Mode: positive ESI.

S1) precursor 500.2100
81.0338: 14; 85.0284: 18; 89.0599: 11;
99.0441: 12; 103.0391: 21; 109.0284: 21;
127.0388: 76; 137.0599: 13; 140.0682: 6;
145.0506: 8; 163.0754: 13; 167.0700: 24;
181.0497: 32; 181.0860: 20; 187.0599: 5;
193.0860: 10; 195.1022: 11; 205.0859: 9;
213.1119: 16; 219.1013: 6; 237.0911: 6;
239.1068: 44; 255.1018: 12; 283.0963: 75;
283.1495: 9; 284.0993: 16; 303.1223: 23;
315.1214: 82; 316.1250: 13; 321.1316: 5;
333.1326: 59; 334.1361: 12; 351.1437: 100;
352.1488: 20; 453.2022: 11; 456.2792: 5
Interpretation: Composition C21H35NNaO11+; not identified further. This ion alone may not settle the call. Confidence 0.97. Observed at 114 s.

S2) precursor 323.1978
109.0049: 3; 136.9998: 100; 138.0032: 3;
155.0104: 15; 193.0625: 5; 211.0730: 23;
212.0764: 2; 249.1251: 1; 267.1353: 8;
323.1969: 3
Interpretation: Composition C17H32KO3+; not identified further. This ion alone may not settle the call. Confidence 0.94. Observed at 246 s.

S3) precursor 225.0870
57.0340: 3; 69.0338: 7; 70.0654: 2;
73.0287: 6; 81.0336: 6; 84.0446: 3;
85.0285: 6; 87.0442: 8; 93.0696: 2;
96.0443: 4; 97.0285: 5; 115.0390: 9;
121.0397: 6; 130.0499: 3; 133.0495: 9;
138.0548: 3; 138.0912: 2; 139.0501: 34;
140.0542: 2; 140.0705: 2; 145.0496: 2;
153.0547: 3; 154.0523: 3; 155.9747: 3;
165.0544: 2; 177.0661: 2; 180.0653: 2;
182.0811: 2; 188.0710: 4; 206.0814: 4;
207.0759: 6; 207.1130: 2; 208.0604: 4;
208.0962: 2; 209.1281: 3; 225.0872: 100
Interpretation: Peaks explained: 139.0501 C6H7N2O2+, 133.0495 C5H9O4+, 115.0390 C5H7O3+, 87.0442 C4H7O2+. C10H13N2O4+; most likely C10H12N2O4 as [M+H]+. No structure assigned. Confidence 0.84. Observed at 23 s.

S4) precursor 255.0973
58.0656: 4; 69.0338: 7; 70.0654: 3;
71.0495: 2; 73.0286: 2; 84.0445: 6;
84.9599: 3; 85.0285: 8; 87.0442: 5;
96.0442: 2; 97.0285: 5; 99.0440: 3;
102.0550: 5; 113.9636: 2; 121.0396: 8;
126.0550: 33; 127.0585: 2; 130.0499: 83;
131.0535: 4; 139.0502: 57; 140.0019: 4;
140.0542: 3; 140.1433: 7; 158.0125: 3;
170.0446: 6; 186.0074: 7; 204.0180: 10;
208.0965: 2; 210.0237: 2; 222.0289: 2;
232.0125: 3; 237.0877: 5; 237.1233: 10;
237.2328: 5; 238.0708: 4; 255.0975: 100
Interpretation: Main product ions: 139.0502 C6H7N2O2+, 130.0499 C5H8NO3+, 126.0550 C6H8NO2+, 121.0396 C6H5N2O+, 85.0285 C4H5O2+, 69.0338 C4H5O+. Composition C11H15N2O5+; not identified further. Likely class: Carboxylic acids and derivatives. Confidence 1.00. Observed at 22 s.

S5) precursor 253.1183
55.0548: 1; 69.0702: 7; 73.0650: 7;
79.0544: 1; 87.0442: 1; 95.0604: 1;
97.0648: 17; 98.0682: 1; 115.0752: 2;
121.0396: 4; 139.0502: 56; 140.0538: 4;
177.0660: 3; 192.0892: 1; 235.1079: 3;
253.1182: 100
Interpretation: Main product ions: 235.1079 C12H15N2O3+, 139.0502 C6H7N2O2+, 121.0396 C6H5N2O+, 97.0648 C6H9O+, 73.0650 C4H9O+, 69.0702 C5H9+. C12H17N2O4+; most likely C12H16N2O4 as [M+H]+. No structure assigned. Confidence 0.91. Observed at 35 s.

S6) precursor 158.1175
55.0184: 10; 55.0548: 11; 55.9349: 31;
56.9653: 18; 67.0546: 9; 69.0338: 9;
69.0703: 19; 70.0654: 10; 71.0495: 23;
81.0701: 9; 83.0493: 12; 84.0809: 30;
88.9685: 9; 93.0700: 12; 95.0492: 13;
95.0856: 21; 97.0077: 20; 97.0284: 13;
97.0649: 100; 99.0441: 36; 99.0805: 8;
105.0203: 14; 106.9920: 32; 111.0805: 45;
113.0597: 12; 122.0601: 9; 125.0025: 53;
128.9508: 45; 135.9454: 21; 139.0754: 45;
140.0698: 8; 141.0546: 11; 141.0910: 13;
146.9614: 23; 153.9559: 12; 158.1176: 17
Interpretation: Peaks explained: 111.0805 C7H11O+, 99.0441 C5H7O2+, 97.0649 C6H9O+. Composition C8H16NO2+; not identified further. Confidence 1.00. Observed at 30 s.

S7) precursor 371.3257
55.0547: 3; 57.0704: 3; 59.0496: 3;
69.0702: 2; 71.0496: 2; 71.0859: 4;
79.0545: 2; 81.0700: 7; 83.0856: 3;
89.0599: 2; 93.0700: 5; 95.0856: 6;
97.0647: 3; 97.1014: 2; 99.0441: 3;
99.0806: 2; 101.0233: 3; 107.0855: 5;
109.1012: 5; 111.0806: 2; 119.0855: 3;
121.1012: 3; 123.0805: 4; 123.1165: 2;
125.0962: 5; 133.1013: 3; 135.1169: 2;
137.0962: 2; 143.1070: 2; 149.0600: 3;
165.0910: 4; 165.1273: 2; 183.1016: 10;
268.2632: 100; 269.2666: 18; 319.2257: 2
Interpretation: Main product ions: 268.2632 C17H34NO+, 95.0856 C7H11+, 81.0700 C6H9+. Formula C21H43N2O3, ion [M]+. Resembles Myristamidopropyl betaine (CCCCCCCCCCCCCC(=O)NCCC[N+](C)(C)CC(=O)O) but not peak for peak; possibly an isomer. The spectrum does not place double bonds or branches. Observed at 220 s.

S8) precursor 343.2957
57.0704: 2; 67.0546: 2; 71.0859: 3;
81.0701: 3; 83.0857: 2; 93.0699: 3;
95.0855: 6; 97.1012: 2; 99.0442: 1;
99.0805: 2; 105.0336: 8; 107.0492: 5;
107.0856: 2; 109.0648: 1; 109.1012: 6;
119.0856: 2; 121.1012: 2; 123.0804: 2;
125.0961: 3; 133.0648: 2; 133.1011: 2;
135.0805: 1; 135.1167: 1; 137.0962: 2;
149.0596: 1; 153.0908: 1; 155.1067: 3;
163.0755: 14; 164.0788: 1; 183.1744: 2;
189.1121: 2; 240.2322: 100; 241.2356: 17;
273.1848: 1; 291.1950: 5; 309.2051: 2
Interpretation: Fragment formulas: 240.2322 C15H30NO+, 109.1012 C8H13+, 95.0855 C7H11+, 81.0701 C6H9+, 71.0859 C5H11+, 67.0546 C5H7+. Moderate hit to Lauramidopropyl betaine, CCCCCCCCCCCC(=O)NCCC[N+](C)(C)CC(=O)[O-]; C19H38N2O3 as [M+H]+. The formula is firmer than the structure. The spectrum does not place double bonds or branches. Class: Carboxylic acids and derivatives. Observed at 196 s.

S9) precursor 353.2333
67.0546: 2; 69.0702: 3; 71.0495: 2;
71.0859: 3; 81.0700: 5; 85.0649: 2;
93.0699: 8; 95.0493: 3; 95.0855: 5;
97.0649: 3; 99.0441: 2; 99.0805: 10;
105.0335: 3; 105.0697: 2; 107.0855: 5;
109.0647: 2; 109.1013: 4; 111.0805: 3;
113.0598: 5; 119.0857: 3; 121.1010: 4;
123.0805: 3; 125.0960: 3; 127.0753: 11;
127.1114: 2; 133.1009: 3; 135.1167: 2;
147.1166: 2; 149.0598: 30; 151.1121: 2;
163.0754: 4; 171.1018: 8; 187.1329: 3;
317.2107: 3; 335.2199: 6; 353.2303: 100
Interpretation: Peaks explained: 149.0598 C9H9O2+, 127.0753 C7H11O2+, 99.0805 C6H11O+. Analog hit: FA 18:3;O | [M+H]+ | delta +58.0055 | +C2H2O2. Likely C20H32O5, observed as [M+H]+. The formula is firmer than the structure. Observed at 206 s.

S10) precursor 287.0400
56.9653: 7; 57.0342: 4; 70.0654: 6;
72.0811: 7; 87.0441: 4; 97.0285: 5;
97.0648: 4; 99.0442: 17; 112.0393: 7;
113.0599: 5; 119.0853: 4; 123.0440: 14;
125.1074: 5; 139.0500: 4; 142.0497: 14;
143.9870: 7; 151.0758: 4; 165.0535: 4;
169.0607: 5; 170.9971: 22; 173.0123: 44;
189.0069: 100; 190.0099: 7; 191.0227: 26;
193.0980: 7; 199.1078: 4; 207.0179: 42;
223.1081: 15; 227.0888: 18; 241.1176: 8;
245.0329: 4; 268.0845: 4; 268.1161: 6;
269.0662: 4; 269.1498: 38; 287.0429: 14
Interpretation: Fragment formulas: 191.0227 C5H8N2O4P+, 189.0069 C5H6N2O4P+, 173.0123 C2H7FN2O4P+, 170.9971 C2H5FN2O4P+. Ion C8H11F3N2O4P+; neutral C8H10F3N2O4P, RDBE 4; structure open. Observed at 32 s.

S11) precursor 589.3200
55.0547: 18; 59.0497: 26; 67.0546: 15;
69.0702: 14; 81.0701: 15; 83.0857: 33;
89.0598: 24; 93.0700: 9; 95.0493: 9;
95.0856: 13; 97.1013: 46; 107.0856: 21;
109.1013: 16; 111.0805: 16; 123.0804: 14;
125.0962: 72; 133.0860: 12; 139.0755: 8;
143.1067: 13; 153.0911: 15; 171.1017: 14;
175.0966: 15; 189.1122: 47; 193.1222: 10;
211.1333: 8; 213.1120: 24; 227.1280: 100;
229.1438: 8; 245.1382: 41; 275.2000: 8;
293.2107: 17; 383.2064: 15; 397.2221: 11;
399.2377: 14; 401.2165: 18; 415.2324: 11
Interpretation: Composition C29H49O12+; not identified further. This ion alone may not settle the call. Confidence 0.91. Observed at 213 s.

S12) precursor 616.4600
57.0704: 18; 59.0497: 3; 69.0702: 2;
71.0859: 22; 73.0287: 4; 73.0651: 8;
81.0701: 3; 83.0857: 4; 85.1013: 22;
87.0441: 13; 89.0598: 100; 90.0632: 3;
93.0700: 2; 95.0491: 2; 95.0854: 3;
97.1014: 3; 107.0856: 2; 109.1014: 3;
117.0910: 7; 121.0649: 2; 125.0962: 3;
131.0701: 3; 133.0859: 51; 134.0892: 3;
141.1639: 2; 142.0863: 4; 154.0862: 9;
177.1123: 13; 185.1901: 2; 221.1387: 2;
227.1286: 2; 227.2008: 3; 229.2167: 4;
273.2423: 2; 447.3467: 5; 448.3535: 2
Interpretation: Peaks explained: 133.0859 C6H13O3+, 89.0598 C4H9O2+, 85.1013 C6H13+, 71.0859 C5H11+. Level 3: related to the [M+NH4]+ ion of Polidocanol, CCCCCCCCCCCCOCCOCCOCCOCCOCCOCCOCCOCCOCCO, with +O (+15.9949 Da). Formula C30H62O11, [M+NH4]+. Suggests an extra oxygen (hydroxylated or oxidized form). Treat the relationship as a lead only. Observed at 249 s.

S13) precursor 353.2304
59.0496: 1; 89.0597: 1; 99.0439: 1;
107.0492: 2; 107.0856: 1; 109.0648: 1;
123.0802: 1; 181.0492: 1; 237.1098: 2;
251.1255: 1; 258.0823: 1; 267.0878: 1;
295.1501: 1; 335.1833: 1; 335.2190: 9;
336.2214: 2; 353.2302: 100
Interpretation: Main product ions: 335.2190 C18H32NaO4+, 237.1098 C11H18NaO4+. C18H34NaO5+; most likely C18H34O5 as [M+Na]+. No structure assigned. Confidence 0.96. Observed at 142 s.

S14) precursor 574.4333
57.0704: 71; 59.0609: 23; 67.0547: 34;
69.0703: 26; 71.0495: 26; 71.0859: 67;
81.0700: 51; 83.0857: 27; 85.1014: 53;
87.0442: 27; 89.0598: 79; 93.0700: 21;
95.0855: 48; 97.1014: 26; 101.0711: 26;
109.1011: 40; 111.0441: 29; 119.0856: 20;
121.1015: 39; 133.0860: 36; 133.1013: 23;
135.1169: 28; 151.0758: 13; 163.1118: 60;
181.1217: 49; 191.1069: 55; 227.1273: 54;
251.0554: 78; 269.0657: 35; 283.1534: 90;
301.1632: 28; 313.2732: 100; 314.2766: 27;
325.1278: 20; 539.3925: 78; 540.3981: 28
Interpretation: Fragments: 539.3925 C31H55O7+, 313.2732 C19H37O3+, 283.1534 C15H23O5+, 163.1118 C11H15O+, 71.0859 C5H11+, 57.0704 C4H9+. C31H60NO8+; most likely C31H56O8 as [M+NH4]+. No structure assigned. Confidence 0.93. Observed at 320 s.

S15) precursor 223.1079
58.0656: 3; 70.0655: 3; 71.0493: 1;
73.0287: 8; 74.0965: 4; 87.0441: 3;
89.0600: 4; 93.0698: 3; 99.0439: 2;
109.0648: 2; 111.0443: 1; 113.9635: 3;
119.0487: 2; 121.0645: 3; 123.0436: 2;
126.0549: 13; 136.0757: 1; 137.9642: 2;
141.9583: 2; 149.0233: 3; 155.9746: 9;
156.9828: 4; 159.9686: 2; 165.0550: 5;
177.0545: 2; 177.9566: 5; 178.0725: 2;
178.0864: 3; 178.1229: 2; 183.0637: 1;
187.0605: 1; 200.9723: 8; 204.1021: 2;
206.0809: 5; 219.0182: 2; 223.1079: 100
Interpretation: Peaks explained: 206.0809 C11H12NO3+, 165.0550 C9H9O3+, 126.0549 C6H8NO2+, 73.0287 C3H5O2+. C11H15N2O3+; most likely C11H14N2O3 as [M+H]+. No structure assigned. Confidence 0.91. Observed at 27 s.

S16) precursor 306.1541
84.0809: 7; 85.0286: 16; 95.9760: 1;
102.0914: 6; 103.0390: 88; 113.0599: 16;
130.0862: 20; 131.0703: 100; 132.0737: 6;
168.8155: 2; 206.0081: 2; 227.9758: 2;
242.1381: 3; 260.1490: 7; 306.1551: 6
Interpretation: Main product ions: 131.0703 C6H11O3+, 103.0390 C4H7O3+. Ion formula probably C13H24NO7+. Confidence 0.51. Observed at 74 s.

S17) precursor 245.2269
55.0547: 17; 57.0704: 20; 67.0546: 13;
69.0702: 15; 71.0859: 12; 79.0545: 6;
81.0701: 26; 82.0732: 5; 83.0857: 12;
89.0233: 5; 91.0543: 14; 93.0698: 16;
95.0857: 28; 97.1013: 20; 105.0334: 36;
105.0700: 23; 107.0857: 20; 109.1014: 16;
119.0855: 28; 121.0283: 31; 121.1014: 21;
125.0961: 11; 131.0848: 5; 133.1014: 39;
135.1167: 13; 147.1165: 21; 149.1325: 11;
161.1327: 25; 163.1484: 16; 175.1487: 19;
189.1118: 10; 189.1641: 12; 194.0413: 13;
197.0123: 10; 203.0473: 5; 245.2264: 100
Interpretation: Assigned ions: 133.1014 C10H13+, 119.0855 C9H11+, 95.0857 C7H11+, 81.0701 C6H9+. Composition C18H29+; not identified further. Confidence 0.93. Observed at 237 s.

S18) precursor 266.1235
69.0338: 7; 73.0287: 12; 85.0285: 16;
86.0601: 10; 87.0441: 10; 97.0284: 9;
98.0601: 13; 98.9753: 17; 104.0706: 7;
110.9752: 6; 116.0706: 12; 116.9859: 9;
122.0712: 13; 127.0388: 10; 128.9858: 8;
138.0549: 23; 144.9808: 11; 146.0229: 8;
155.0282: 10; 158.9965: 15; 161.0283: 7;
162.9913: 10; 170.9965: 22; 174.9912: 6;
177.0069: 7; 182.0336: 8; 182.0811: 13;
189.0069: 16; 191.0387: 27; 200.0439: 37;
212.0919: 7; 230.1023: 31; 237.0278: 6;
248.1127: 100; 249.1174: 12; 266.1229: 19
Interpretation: Main product ions: 248.1127 C10H18NO6+, 230.1023 C10H16NO5+, 138.0549 C7H8NO2+. C10H20NO7+; most likely C10H19NO7 as [M+H]+. No structure assigned. Confidence 1.00. Observed at 19 s.

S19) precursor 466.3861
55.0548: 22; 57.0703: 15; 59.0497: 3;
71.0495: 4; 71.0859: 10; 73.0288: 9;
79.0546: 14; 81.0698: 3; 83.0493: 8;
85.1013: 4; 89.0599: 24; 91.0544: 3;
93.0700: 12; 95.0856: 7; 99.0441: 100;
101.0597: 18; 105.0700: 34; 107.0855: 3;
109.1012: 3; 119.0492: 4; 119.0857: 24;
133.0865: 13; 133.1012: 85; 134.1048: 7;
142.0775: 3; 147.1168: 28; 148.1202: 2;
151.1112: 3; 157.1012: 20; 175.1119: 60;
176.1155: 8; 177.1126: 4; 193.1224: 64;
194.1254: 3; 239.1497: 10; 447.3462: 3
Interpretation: C28H52NO4+; most likely C28H48O4 as [M+NH4]+. No structure assigned. Confidence 0.95. Observed at 350 s.

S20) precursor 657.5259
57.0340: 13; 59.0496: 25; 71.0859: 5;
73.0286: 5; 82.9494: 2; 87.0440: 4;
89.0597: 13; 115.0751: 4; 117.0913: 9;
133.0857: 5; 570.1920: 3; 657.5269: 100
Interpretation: C36H74NaO8+; most likely C36H74O8 as [M+Na]+. No structure assigned. This ion alone may not settle the call. Confidence 0.90. Observed at 398 s.

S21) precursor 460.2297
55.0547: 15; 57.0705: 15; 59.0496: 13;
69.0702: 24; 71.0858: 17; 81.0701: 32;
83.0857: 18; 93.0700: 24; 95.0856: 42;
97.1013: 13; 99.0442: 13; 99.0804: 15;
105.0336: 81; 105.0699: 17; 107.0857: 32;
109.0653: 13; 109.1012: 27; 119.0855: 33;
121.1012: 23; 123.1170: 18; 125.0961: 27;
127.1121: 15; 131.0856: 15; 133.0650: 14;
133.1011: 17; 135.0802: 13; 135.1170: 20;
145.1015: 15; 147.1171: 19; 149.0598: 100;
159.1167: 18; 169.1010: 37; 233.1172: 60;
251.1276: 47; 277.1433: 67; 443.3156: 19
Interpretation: Peaks explained: 277.1433 C16H21O4+, 233.1172 C14H17O3+, 149.0598 C9H9O2+, 105.0336 C7H5O+. C25H34NO7+; most likely C25H30O7 as [M+NH4]+. No structure assigned. Likely class: Benzene and substituted derivatives. Confidence 0.93. Observed at 242 s.

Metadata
Organism: Homo sapiens
Mass spectrometer: Q Exactive
Material: arm skin swab
Extract: ethanol-water (9:1)
Time: day 3
Method: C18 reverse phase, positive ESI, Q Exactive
Keywords: SEED, untargeted metabolomics, fecal
